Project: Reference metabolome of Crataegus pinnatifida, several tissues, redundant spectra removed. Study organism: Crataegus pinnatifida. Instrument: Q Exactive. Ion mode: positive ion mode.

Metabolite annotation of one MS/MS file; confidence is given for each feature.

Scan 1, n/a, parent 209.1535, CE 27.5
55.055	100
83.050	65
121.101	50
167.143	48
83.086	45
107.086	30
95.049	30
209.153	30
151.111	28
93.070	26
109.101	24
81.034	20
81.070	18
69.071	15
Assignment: Fragments: 121.101 C9H13+, 83.050 C5H7O+, 55.055 C4H7+. Composition C13H21O2+; not identified further. Estimated probability 1.00.

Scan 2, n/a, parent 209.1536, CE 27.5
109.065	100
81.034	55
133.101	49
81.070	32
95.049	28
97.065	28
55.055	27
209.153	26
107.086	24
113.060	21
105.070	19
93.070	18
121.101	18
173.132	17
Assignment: Fragments: 133.101 C10H13+, 109.065 C7H9O+, 81.034 C5H5O+. Composition C13H21O2+; not identified further. Estimated probability 1.00.

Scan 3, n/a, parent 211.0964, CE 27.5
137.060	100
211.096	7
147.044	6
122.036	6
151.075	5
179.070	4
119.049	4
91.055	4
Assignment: Assigned ions: 147.044 C9H7O2+, 137.060 C8H9O2+. Likely formula C11H14O4 ([M+H]+, ion C11H15O4+). Class: Phenols. Estimated probability 0.86.
Possible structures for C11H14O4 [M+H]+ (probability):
49% COC(=O)CCc1ccc(O)c(OC)c1
51% not listed

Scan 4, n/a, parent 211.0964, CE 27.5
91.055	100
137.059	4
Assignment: Fragment formulas: 137.059 C8H9O2+, 91.055 C7H7+. Likely formula C11H14O4 ([M+H]+, ion C11H15O4+). Estimated probability 0.98.
Possible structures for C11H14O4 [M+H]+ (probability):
21% 1-O-(Phenylacetyl)glycerol, O=C(Cc1ccccc1)OCC(O)CO
79% not listed

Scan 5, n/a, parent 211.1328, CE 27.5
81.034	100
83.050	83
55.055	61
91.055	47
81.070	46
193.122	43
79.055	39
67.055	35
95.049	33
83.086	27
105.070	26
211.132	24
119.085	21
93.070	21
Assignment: Main product ions: 83.050 C5H7O+, 81.034 C5H5O+, 55.055 C4H7+. Composition C12H19O3+; not identified further. Estimated probability 1.00.
Possible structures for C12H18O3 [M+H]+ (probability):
47% 2-furan-octanoic acid, O=C(O)CCCCCCCc1ccco1
53% not listed

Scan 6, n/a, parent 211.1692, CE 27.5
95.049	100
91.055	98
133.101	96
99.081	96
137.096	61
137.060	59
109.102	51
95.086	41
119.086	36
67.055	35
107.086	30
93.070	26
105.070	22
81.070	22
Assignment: Assigned ions: 137.096 C9H13O+, 133.101 C10H13+, 109.102 C8H13+, 99.081 C6H11O+, 95.049 C6H7O+, 91.055 C7H7+. Likely formula C13H22O2 ([M+H]+, ion C13H23O2+). Estimated probability 0.85.

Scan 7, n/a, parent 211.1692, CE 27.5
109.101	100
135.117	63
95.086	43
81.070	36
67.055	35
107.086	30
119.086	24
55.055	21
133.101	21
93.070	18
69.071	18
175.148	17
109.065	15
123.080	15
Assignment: Peaks explained: 135.117 C10H15+, 109.101 C8H13+. Composition C13H23O2+; not identified further. Estimated probability 1.00.

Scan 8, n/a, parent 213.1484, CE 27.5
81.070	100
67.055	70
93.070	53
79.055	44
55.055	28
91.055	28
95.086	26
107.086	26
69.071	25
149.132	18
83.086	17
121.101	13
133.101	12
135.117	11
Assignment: Peaks explained: 93.070 C7H9+, 91.055 C7H7+, 81.070 C6H9+, 79.055 C6H7+, 67.055 C5H7+, 55.055 C4H7+. Composition C12H21O3+; not identified further. Estimated probability 1.00.
Possible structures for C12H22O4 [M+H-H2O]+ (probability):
13% Dodecanedioic acid, O=C(O)CCCCCCCCCCC(=O)O
87% not listed

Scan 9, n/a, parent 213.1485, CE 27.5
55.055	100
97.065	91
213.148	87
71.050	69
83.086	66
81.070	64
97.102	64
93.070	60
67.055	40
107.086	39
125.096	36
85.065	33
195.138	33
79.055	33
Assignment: Peaks explained: 97.065 C6H9O+, 55.055 C4H7+. Composition C12H21O3+; not identified further. Estimated probability 1.00.

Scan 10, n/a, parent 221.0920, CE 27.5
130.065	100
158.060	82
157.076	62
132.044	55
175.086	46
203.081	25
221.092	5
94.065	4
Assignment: Fragment formulas: 158.060 C10H8NO+, 130.065 C9H8N+. Likely formula C11H12N2O3 ([M+H]+, ion C11H13N2O3+). Class: Indoles and derivatives. Estimated probability 0.99.
Possible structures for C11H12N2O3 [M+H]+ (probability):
39% Oxindolylalanine, NC(CC1C(=O)Nc2ccccc21)C(=O)O
5% 2-amino-3-(3-hydroxyindol-3-yl)propanoic acid, NC(CC1(O)C=Nc2ccccc21)C(=O)O
4% 2-(3-amino-2-oxo-3,4-dihydro-1H-quinolin-4-yl)acetic acid, NC1C(=O)Nc2ccccc2C1CC(=O)O
3% NC1CC2(O)C(O)c3ccccc3N2C1=O (in silico)
49% not listed

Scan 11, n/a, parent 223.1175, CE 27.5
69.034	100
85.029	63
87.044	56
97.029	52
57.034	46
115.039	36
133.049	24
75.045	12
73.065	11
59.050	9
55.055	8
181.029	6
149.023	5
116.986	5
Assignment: Peaks explained: 97.029 C5H5O2+, 87.044 C4H7O2+, 85.029 C4H5O2+, 69.034 C4H5O+. Likely formula C9H18O6 ([M+H]+, ion C9H19O6+). Estimated probability 0.97.

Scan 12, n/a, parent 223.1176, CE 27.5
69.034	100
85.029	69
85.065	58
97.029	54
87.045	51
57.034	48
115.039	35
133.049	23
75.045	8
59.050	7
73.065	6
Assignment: Assigned ions: 85.029 C4H5O2+, 69.034 C4H5O+. Likely formula C9H18O6 ([M+H]+, ion C9H19O6+). Estimated probability 0.97.

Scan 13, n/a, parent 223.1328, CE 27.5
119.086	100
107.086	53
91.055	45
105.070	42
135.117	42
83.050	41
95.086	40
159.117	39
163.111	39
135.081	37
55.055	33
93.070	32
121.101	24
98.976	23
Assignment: Assigned ions: 135.117 C10H15+, 119.086 C9H11+, 107.086 C8H11+, 105.070 C8H9+, 91.055 C7H7+, 83.050 C5H7O+. Likely formula C13H18O3 ([M+H]+, ion C13H19O3+). Estimated probability 0.82.

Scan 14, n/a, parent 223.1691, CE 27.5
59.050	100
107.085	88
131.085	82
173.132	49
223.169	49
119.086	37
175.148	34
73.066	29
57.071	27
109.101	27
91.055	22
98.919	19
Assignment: Main product ions: 107.085 C8H11+, 59.050 C3H7O+. Composition C14H23O2+; not identified further. Estimated probability 0.98.
Possible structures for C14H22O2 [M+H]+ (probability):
24% C=C1C(OC)OC2(C)CC3C(CC12)C3(C)C
76% not listed

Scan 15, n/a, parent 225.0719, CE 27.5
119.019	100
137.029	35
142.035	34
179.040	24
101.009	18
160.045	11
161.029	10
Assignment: Not annotated.

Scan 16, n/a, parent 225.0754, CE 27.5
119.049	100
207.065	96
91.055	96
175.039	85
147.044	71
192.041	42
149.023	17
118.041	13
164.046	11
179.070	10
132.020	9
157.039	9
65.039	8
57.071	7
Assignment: Losses: H2O (water) to 207.065. Characteristic ions: 91.055 benzyl/tropylium. C11H12O5, seen as [M+H]+. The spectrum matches Sinapic acid, COc1cc(C=CC(=O)O)cc(OC)c1O (MSI level 2).

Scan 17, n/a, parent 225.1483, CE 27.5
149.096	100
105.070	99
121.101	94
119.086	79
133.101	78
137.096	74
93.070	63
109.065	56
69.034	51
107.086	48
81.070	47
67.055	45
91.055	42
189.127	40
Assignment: Main product ions: 149.096 C10H13O+, 121.101 C9H13+, 119.086 C9H11+, 105.070 C8H9+. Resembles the [M+H]+ spectrum of FA 18:4;O (m/z 293.2111); the precursor differs by -C5H8. Likely C13H20O3, observed as [M+H]+. The scaffold is a hypothesis.

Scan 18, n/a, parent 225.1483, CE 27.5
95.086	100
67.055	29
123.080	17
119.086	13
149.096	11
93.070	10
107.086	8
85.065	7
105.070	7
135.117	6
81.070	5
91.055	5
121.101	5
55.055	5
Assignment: Peaks explained: 95.086 C7H11+, 67.055 C5H7+. Likely formula C13H20O3 ([M+H]+, ion C13H21O3+). Estimated probability 0.87.

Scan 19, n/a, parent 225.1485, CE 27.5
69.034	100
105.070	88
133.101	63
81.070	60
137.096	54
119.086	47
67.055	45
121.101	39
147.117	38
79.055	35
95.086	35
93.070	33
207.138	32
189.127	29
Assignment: Main product ions: 105.070 C8H9+, 69.034 C4H5O+. Likely formula C13H20O3 ([M+H]+, ion C13H21O3+). Estimated probability 0.99.

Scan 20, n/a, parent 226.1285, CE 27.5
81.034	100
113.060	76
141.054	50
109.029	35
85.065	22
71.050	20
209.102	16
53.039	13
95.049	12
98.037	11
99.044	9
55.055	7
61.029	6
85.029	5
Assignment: Likely formula C8H16O6 ([M+NH4]+, ion C8H20NO6+). Estimated probability 0.99.
Possible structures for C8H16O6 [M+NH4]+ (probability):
21% Pinpollitol, COC1C(O)C(O)C(OC)C(O)C1O
16% Viscumitol, COC1C(O)C(O)C(O)C(O)C1OC
13% Dambonitol, COC1C(O)C(O)C(O)C(OC)C1O
50% not listed

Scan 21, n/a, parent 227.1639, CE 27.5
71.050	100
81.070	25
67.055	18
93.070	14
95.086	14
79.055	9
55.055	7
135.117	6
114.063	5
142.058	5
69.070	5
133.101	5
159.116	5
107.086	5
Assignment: Fragment formulas: 81.070 C6H9+, 71.050 C4H7O+, 67.055 C5H7+. Composition C13H23O3+; not identified further. Estimated probability 1.00.

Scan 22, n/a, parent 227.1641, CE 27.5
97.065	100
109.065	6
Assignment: Fragments: 109.065 C7H9O+, 97.065 C6H9O+. Likely formula C13H22O3 ([M+H]+, ion C13H23O3+). Estimated probability 0.95.

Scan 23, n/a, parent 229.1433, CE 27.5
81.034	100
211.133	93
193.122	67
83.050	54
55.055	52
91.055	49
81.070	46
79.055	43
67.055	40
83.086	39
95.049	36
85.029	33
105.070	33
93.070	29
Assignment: Fragments: 211.133 C12H19O3+, 193.122 C12H17O2+, 83.050 C5H7O+, 81.034 C5H5O+. Likely formula C12H20O4 ([M+H]+, ion C12H21O4+). Estimated probability 0.97.
Possible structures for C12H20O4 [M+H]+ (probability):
18% 9,12-Dioxo-dodecanoic acid, O=CCCC(=O)CCCCCCCC(=O)O
4% 7-(3-hydroxy-6-oxabicyclo[3.1.0]hexan-2-yl)heptanoic acid, O=C(O)CCCCCCC1C(O)CC2OC21
78% not listed

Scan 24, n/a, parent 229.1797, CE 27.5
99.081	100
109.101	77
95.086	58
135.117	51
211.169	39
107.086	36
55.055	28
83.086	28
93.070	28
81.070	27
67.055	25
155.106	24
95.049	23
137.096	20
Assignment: Likely formula C13H24O3 ([M+H]+, ion C13H25O3+). Estimated probability 0.96.

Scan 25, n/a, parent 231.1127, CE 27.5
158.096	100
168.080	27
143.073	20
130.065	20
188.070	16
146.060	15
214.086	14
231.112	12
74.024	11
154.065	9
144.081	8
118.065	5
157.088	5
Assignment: Characteristic ions: 130.065 indolylmethyl (quinolinium). C13H14N2O2, seen as [M+H]+. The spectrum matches Tetrahydroharman-3-carboxylic acid, CC1NC(C(=O)O)Cc2c1[nH]c1ccccc21 (MSI level 2).

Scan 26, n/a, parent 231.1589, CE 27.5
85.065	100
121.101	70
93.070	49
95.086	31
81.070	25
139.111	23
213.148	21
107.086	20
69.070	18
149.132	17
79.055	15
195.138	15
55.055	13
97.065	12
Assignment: Assigned ions: 121.101 C9H13+, 85.065 C5H9O+. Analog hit: 2-[(2R,5S)-5-[(2S)-2-hydroxybutyl]oxolan-2-yl]propanoic acid | CCC(O)CC1CCC(C(C)C(=O)O)O1 | [M+H]+ | delta +14.0157 | +CH2. Ion C12H23O4+, neutral C12H22O4. The scaffold is a hypothesis.

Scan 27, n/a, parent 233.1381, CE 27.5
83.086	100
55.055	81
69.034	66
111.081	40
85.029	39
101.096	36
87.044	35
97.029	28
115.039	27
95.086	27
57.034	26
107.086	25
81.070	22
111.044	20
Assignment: Peaks explained: 83.086 C6H11+, 69.034 C4H5O+, 55.055 C4H7+. Composition C11H21O5+; not identified further. Estimated probability 0.99.

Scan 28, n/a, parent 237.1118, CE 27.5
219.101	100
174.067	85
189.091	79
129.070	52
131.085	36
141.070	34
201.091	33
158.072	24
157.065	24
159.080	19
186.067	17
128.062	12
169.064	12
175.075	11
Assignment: Fragments: 219.101 C13H15O3+, 189.091 C12H13O2+, 131.085 C10H11+, 129.070 C10H9+. Likely formula C13H16O4 ([M+H]+, ion C13H17O4+). Estimated probability 0.92.
Possible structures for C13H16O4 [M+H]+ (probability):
11% COc1cc(C2OCC3COCC32)ccc1O
3% 7,7-bis(hydroxymethyl)-3-methoxy-8H-naphthalen-2-ol, COc1cc2c(cc1O)CC(CO)(CO)C=C2
86% not listed

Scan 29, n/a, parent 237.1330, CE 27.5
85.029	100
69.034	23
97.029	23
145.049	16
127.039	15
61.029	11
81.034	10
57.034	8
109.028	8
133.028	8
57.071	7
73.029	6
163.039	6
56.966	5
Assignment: Fragments: 85.029 C4H5O2+, 69.034 C4H5O+. Likely formula C10H20O6 ([M+H]+, ion C10H21O6+). Estimated probability 0.98.
Possible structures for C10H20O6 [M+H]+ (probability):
24% Butyl-a-glucopyranoside, CCCCOC1OC(CO)C(O)C(O)C1O
4% 2-butoxy-5-[(1R)-1,2-dihydroxyethyl]oxolane-3,4-diol, CCCCOC1OC(C(O)CO)C(O)C1O
72% not listed

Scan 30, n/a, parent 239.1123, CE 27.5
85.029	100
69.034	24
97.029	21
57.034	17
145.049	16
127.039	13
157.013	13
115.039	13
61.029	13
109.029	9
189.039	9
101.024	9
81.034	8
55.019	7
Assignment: Peaks explained: 97.029 C5H5O2+, 85.029 C4H5O2+, 69.034 C4H5O+, 57.034 C3H5O+. Likely formula C9H18O7 ([M+H]+, ion C9H19O7+). Estimated probability 0.96.
